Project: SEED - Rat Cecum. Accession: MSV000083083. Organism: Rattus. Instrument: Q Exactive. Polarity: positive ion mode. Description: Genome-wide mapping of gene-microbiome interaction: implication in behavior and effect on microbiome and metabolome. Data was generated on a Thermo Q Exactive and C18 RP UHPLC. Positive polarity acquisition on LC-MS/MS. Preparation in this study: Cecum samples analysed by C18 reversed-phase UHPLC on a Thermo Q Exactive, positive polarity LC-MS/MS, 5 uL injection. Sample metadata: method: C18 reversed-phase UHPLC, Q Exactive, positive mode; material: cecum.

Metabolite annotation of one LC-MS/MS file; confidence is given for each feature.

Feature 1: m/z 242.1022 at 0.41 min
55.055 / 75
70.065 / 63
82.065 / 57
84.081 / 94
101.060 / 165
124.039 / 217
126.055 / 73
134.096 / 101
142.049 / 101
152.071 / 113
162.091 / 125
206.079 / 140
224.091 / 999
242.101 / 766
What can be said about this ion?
No confident match or formula.

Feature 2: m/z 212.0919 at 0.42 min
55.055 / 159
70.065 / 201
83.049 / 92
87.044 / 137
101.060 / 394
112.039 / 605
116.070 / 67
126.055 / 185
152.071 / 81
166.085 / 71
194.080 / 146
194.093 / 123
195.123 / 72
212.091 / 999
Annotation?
C10H14NO4+; most likely C10H13NO4 as [M+H]+. No structure assigned.
Peak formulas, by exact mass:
212.091: C10H14NO4+ precursor
194.080: C10H12NO3+
152.071: C8H10NO2+
126.055: C6H8NO2+
116.070: C5H10NO2+
112.039: C5H6NO2+
101.060: C5H9O2+
87.044: C4H7O2+
83.049: C5H7O+
70.065: C4H8N+
55.055: C4H7+

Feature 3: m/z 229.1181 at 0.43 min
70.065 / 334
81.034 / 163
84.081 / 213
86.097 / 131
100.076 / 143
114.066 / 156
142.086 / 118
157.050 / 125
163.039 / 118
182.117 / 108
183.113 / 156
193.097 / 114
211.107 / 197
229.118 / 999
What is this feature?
Ion formula C10H17N2O4+; adduct and structure open.
Peak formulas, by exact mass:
229.118: C10H17N2O4+ precursor
211.107: C10H15N2O3+
193.097: C10H13N2O2+
183.113: C9H15N2O2+
157.050: C7H9O4+
142.086: C7H12NO2+
100.076: C5H10NO+
86.097: C5H12N+
84.081: C5H10N+
81.034: C5H5O+
70.065: C4H8N+

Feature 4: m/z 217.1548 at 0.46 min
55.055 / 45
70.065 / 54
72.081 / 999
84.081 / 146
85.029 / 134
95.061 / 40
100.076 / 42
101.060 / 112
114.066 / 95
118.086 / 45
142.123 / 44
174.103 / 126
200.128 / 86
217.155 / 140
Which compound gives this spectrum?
C10H21N2O3+; most likely C10H20N2O3 as [M+H]+. No structure assigned.
Peak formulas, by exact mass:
217.155: C10H21N2O3+ precursor
200.128: C10H18NO3+
142.123: C8H16NO+
118.086: C5H12NO2+
101.060: C5H9O2+
100.076: C5H10NO+
95.061: C5H7N2+
85.029: C4H5O2+
84.081: C5H10N+
72.081: C4H10N+
70.065: C4H8N+
55.055: C4H7+
Chance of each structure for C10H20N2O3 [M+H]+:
6% Valylvaline, CC(C)C(N)C(=O)NC(C(=O)O)C(C)C
5% 2-(5-aminopentanoylamino)-3-methylbutanoic acid, CC(C)C(NC(=O)CCCCN)C(=O)O
89% other

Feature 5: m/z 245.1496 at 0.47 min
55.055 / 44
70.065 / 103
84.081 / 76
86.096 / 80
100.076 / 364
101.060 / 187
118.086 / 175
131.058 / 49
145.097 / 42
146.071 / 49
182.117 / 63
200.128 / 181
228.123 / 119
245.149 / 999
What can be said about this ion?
Ion formula C11H21N2O4+; adduct and structure open.
Peak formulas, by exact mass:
245.149: C11H21N2O4+ precursor
228.123: C11H18NO4+
200.128: C10H18NO3+
182.117: C10H16NO2+
145.097: C6H13N2O2+
118.086: C5H12NO2+
101.060: C5H9O2+
100.076: C5H10NO+
86.096: C5H12N+
84.081: C5H10N+
70.065: C4H8N+
55.055: C4H7+

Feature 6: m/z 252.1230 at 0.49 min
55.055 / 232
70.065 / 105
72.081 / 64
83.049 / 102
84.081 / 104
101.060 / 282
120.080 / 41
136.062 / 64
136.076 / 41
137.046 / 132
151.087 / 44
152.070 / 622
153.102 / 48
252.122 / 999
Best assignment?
Ion formula C13H18NO4+; adduct and structure open.
Peak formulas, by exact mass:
252.122: C13H18NO4+ precursor
152.070: C8H10NO2+
136.076: C8H10NO+
120.080: C8H10N+
101.060: C5H9O2+
84.081: C5H10N+
83.049: C5H7O+
72.081: C4H10N+
70.065: C4H8N+
55.055: C4H7+

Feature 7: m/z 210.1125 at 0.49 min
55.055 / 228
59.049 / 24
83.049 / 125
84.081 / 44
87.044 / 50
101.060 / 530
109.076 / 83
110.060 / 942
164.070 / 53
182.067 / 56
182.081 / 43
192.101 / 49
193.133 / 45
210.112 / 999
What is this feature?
Ion formula C11H16NO3+; adduct and structure open.
Peak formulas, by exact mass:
210.112: C11H16NO3+ precursor
192.101: C11H14NO2+
182.081: C9H12NO3+
164.070: C9H10NO2+
110.060: C6H8NO+
101.060: C5H9O2+
87.044: C4H7O2+
84.081: C5H10N+
83.049: C5H7O+
55.055: C4H7+
Chance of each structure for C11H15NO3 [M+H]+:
6% 5-(4-methyl-2-oxo-1-pyridinyl)pentanoic acid, Cc1ccn(CCCCC(=O)O)c(=O)c1
4% 5-(3-methyl-2-oxo-1-pyridinyl)pentanoic acid, Cc1cccn(CCCCC(=O)O)c1=O
90% other

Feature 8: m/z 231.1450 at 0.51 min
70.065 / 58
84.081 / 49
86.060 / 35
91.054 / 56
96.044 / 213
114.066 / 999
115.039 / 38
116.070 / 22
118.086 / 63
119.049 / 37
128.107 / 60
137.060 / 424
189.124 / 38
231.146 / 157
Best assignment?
C9H19N4O3+; most likely C9H18N4O3 as [M+H]+. No structure assigned. Likely class: Carboxylic acids and derivatives.
Peak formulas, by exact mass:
231.146: C9H19N4O3+ precursor
128.107: C7H14NO+
118.086: C5H12NO2+
114.066: C4H8N3O+
96.044: C5H6NO+
91.054: C7H7+
84.081: C5H10N+
70.065: C4H8N+
Chance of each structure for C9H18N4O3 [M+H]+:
39% CC(C)C(NC(=O)CN(C)C(=N)N)C(=O)O
7% CC(NC(=N)N)C(=O)NC(C(=O)O)C(C)C (in silico)
54% other

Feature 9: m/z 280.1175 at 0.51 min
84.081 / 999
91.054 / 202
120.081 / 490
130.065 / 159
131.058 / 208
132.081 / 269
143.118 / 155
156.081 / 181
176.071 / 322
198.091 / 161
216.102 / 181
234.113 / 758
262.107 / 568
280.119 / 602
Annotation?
Ion formula C14H18NO5+; adduct and structure open.
Peak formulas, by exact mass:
280.119: C14H18NO5+ precursor
262.107: C14H16NO4+
234.113: C13H16NO3+
216.102: C13H14NO2+
198.091: C13H12NO+
176.071: C10H10NO2+
156.081: C11H10N+
132.081: C9H10N+
130.065: C9H8N+
120.081: C8H10N+
91.054: C7H7+
84.081: C5H10N+

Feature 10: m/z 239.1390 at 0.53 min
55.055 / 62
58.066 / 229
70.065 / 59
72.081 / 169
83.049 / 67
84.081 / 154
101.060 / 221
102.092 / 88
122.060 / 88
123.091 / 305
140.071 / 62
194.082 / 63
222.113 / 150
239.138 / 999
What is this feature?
Ion formula C12H19N2O3+; adduct and structure open.
Peak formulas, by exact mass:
239.138: C12H19N2O3+ precursor
222.113: C12H16NO3+
194.082: C10H12NO3+
140.071: C7H10NO2+
123.091: C7H11N2+
122.060: C7H8NO+
102.092: C5H12NO+
101.060: C5H9O2+
84.081: C5H10N+
83.049: C5H7O+
72.081: C4H10N+
70.065: C4H8N+
58.066: C3H8N+
55.055: C4H7+

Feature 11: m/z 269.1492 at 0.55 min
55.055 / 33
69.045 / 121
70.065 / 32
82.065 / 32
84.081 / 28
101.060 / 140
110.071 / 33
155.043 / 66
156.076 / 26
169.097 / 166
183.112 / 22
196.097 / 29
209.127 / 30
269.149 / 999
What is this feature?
Ion formula C13H21N2O4+; adduct and structure open. Another ion of the same compound would help confirm this.
Peak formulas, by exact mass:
269.149: C13H21N2O4+ precursor
209.127: C11H17N2O2+
196.097: C10H14NO3+
183.112: C9H15N2O2+
169.097: C8H13N2O2+
101.060: C5H9O2+
84.081: C5H10N+
82.065: C5H8N+
70.065: C4H8N+
69.045: C3H5N2+
55.055: C4H7+

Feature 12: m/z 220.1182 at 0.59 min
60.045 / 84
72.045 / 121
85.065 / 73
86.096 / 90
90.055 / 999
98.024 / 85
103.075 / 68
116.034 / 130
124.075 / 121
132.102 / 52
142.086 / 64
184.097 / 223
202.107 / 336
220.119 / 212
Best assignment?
pantothenic acid, C9H17NO5, [M+H]+, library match (level 2). SMILES CC(C)(CO)C(O)C(O)=NCCC(=O)O.
Peak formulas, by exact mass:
220.119: C9H18NO5+ precursor
202.107: C9H16NO4+
184.097: C9H14NO3+
142.086: C7H12NO2+
124.075: C7H10NO+
116.034: C4H6NO3+ (piece *C(O)=NCCC(=O)O)
103.075: C5H11O2+ (piece *C(O)C(C)(C)CO)
98.024: C4H4NO2+
90.055: C3H8NO2+
86.096: C5H12N+
85.065: C5H9O+
72.045: C3H6NO+

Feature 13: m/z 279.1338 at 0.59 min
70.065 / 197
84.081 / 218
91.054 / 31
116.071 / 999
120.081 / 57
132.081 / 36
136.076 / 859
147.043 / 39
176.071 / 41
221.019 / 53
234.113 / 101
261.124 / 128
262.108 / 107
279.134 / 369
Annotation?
[M+H]+ of tyrosyl-proline (C14H18N2O4); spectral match. NC(Cc1ccc(O)cc1)C(=O)N1CCCC1C(=O)O. Class: Carboxylic acids and derivatives.
Peak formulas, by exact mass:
279.134: C14H19N2O4+ precursor
262.108: C14H16NO4+
234.113: C13H16NO3+
176.071: C10H10NO2+
147.043: C9H7O2+
136.076: C8H10NO+ tyrosine immonium
132.081: C9H10N+
120.081: C8H10N+ phenylalanine immonium
116.071: C5H10NO2+ (piece *N1CCCC1C(=O)O)
91.054: C7H7+ benzyl/tropylium
84.081: C5H10N+
70.065: C4H8N+ pyrrolinium (proline/pyrrolidine immonium)

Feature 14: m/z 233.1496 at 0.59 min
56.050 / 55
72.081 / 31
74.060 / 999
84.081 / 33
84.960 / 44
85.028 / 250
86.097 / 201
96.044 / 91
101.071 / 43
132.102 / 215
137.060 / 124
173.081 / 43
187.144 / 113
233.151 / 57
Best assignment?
C10H21N2O4+; most likely C10H20N2O4 as [M+H]+. No structure assigned. Likely class: Carboxylic acids and derivatives.
Peak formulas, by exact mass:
233.151: C10H21N2O4+ precursor
187.144: C9H19N2O2+
173.081: C8H13O4+
137.060: C8H9O2+
132.102: C6H14NO2+
101.071: C4H9N2O+
96.044: C5H6NO+
86.097: C5H12N+
85.028: C4H5O2+
74.060: C3H8NO+
56.050: C3H6N+

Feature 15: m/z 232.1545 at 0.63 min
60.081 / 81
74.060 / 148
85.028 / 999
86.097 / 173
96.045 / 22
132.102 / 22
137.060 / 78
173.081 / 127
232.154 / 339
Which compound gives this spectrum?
acylcarnitine; CAR 4:0; C11H21NO4; [M+H]+.
Peak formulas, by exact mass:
232.154: C11H22NO4+ precursor
173.081: C8H13O4+
137.060: C8H9O2+
86.097: C5H12N+
85.028: C4H5O2+
74.060: C3H8NO+
60.081: C3H10N+

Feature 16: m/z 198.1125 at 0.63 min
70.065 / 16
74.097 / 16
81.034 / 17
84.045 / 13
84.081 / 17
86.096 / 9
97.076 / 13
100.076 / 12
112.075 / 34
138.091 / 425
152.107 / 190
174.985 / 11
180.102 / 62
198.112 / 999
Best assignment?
Ion formula C10H16NO3+; adduct and structure open.
Peak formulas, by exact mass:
198.112: C10H16NO3+ precursor
180.102: C10H14NO2+
152.107: C9H14NO+
138.091: C8H12NO+
112.075: C6H10NO+
84.081: C5H10N+
81.034: C5H5O+

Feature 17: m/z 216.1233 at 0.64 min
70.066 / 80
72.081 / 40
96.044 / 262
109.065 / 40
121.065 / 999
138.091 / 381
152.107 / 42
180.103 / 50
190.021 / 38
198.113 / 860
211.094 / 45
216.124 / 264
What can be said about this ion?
C10H18NO4+; most likely C10H17NO4 as [M+H]+. No structure assigned.
Peak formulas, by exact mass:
216.124: C10H18NO4+ precursor
198.113: C10H16NO3+
180.103: C10H14NO2+
152.107: C9H14NO+
138.091: C8H12NO+
121.065: C8H9O+
109.065: C7H9O+
96.044: C5H6NO+
70.066: C4H8N+

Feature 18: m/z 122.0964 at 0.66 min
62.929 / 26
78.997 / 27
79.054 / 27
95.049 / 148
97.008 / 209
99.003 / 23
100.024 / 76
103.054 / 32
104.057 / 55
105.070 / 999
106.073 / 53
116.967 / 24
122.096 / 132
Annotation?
Ion formula C8H12N+; adduct and structure open.
Peak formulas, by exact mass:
122.096: C8H12N+ precursor
105.070: C8H9+

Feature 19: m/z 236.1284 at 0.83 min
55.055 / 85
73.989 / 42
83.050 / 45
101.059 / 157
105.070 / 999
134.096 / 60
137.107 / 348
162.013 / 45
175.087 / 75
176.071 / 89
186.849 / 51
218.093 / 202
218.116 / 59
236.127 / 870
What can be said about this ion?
Ion formula C13H18NO3+; adduct and structure open.
Peak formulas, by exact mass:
236.127: C13H18NO3+ precursor
176.071: C10H10NO2+
134.096: C9H12N+
105.070: C8H9+
101.059: C5H9O2+
83.050: C5H7O+
55.055: C4H7+

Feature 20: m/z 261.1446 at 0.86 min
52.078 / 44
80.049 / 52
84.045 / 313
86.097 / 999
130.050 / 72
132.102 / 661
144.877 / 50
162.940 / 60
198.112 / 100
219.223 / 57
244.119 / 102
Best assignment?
[M+H]+, C11H20N2O5, CC(C)CC(N=C(O)CCC(N)C(=O)O)C(=O)O, gamma-Glutamylleucine [level 2] Regioisomers cannot be ruled out by MS2.
Peak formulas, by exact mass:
198.112: C10H16NO3+
132.102: C6H14NO2+
130.050: C5H8NO3+
86.097: C5H12N+
84.045: C4H6NO+

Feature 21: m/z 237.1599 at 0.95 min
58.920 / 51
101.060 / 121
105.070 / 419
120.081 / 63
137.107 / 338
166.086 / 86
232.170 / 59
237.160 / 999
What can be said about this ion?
Ion formula C13H21N2O2+; adduct and structure open.
Peak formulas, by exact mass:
237.160: C13H21N2O2+ precursor
166.086: C9H12NO2+
137.107: C8H13N2+
120.081: C8H10N+
105.070: C8H9+
101.060: C5H9O2+

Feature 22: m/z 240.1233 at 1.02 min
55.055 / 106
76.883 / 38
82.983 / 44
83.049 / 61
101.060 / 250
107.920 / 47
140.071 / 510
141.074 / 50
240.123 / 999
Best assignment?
Ion formula C12H18NO4+; adduct and structure open.
Peak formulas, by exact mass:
240.123: C12H18NO4+ precursor
140.071: C7H10NO2+
101.060: C5H9O2+
83.049: C5H7O+
55.055: C4H7+
Chance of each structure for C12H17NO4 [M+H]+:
17% CCc1c(O)c(=O)ccn1CCCCC(=O)O (in silico)
83% other

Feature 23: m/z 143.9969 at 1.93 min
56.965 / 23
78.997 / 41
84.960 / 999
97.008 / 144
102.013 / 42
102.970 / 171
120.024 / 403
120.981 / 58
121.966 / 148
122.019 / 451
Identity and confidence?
No confident match or formula.

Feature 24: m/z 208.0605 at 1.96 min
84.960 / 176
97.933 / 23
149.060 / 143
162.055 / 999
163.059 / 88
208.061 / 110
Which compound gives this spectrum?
C10H10NO4+; most likely C10H9NO4 as [M+H]+. No structure assigned.
Peak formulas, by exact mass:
208.061: C10H10NO4+ precursor
162.055: C9H8NO2+
149.060: C9H9O2+

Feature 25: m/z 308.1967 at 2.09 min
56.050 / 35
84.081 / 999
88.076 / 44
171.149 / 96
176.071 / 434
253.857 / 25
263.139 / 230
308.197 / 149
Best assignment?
Ion formula C16H26N3O3+; adduct and structure open.
Peak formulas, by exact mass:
308.197: C16H26N3O3+ precursor
263.139: C14H19N2O3+
176.071: C10H10NO2+
171.149: C9H19N2O+
88.076: C4H10NO+
84.081: C5H10N+

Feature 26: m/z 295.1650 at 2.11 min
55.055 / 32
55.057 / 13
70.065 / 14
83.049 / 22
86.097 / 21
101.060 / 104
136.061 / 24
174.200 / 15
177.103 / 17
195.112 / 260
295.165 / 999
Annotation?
Ion formula C15H23N2O4+; adduct and structure open.
Peak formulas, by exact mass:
295.165: C15H23N2O4+ precursor
195.112: C10H15N2O2+
177.103: C10H13N2O+
101.060: C5H9O2+
86.097: C5H12N+
83.049: C5H7O+
70.065: C4H8N+
55.055: C4H7+

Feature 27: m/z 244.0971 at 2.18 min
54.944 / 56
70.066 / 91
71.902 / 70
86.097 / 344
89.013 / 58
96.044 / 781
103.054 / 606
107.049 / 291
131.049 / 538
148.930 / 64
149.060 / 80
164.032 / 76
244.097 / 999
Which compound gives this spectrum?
Ion formula C14H14NO3+; adduct and structure open.
Peak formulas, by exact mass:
244.097: C14H14NO3+ precursor
149.060: C9H9O2+
131.049: C9H7O+
107.049: C7H7O+
103.054: C8H7+
96.044: C5H6NO+
70.066: C4H8N+
Chance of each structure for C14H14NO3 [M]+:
30% 2-(3-hydroxypyridin-1-ium-1-yl)-3-phenylpropanoate, O=C(O)C(Cc1ccccc1)[n+]1cccc(O)c1
70% other

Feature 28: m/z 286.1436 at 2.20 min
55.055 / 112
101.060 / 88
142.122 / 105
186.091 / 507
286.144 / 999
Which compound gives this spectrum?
C17H20NO3+; most likely C17H19NO3 as [M+H]+. No structure assigned.
Peak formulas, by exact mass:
286.144: C17H20NO3+ precursor
186.091: C12H12NO+
101.060: C5H9O2+
55.055: C4H7+

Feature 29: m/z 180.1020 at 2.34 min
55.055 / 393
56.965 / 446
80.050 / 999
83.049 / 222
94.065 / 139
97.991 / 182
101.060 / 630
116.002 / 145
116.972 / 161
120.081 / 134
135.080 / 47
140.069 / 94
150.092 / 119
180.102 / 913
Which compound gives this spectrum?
Ion formula C10H14NO2+; adduct and structure open.
Peak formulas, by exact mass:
180.102: C10H14NO2+ precursor
150.092: C9H12NO+
135.080: C9H11O+
120.081: C8H10N+
101.060: C5H9O2+
94.065: C6H8N+
83.049: C5H7O+
80.050: C5H6N+
55.055: C4H7+
Chance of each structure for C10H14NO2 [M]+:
29% carboxybutylpyridinium, O=C(O)CCCC[n+]1ccccc1
71% other

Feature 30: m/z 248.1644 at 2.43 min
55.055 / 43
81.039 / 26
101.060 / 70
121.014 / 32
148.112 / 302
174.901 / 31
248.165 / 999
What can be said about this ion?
Ion formula C15H22NO2+; adduct and structure open.
Peak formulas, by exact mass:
248.165: C15H22NO2+ precursor
148.112: C10H14N+
101.060: C5H9O2+
55.055: C4H7+

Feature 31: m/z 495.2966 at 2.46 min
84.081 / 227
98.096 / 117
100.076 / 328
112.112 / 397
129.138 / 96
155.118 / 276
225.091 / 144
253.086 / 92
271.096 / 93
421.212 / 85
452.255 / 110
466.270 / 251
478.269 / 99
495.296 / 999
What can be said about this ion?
C28H39N4O4+; most likely C28H38N4O4 as [M+H]+. No structure assigned. Likely class: Macrolactams.
Peak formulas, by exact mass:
495.296: C28H39N4O4+ precursor
478.269: C28H36N3O4+
466.270: C27H36N3O4+
452.255: C26H34N3O4+
421.212: C25H29N2O4+
271.096: C16H15O4+
253.086: C16H13O3+
225.091: C15H13O2+
155.118: C8H15N2O+
129.138: C7H17N2+
112.112: C7H14N+
100.076: C5H10NO+
98.096: C6H12N+
84.081: C5H10N+
Chance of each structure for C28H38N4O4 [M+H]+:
18% O=C1CC2NCCCNCCCCN(CCCN1)C(=O)CCc1ccc(O)c(c1)Oc1ccc2cc1 (in silico)
82% other

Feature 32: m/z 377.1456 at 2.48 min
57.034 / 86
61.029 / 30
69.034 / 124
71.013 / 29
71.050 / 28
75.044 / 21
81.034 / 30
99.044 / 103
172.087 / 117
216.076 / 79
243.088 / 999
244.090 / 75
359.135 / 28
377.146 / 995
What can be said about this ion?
Riboflavin, C17H20N4O6, [M+H]+, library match (level 2). SMILES n1c2c(=O)[nH]c(=O)nc-2n(CC(O)C(O)C(O)CO)c2cc(C)c(C)cc12.
Peak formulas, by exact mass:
377.146: C17H21N4O6+ precursor
359.135: C17H19N4O5+
243.088: C12H11N4O2+ (piece *n1c2nc(=O)[nH]c(=O)c-2nc2cc(C)c(C)cc21)
216.076: C11H10N3O2+
172.087: C10H10N3+
99.044: C5H7O2+
81.034: C5H5O+
75.044: C3H7O2+
71.050: C4H7O+
71.013: C3H3O2+
69.034: C4H5O+
61.029: C2H5O2+
57.034: C3H5O+

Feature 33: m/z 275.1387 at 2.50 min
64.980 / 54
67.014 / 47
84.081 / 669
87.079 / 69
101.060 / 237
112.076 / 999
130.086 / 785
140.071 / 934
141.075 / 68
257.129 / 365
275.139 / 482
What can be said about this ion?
C15H19N2O3+; most likely C15H18N2O3 as [M+H]+. No structure assigned.
Peak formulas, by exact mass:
275.139: C15H19N2O3+ precursor
257.129: C15H17N2O2+
140.071: C7H10NO2+
130.086: C6H12NO2+
112.076: C6H10NO+
101.060: C5H9O2+
84.081: C5H10N+
Chance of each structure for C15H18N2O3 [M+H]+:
10% O=C(O)CCCCNCC(=O)c1c[nH]c2ccccc12 (in silico)
90% other
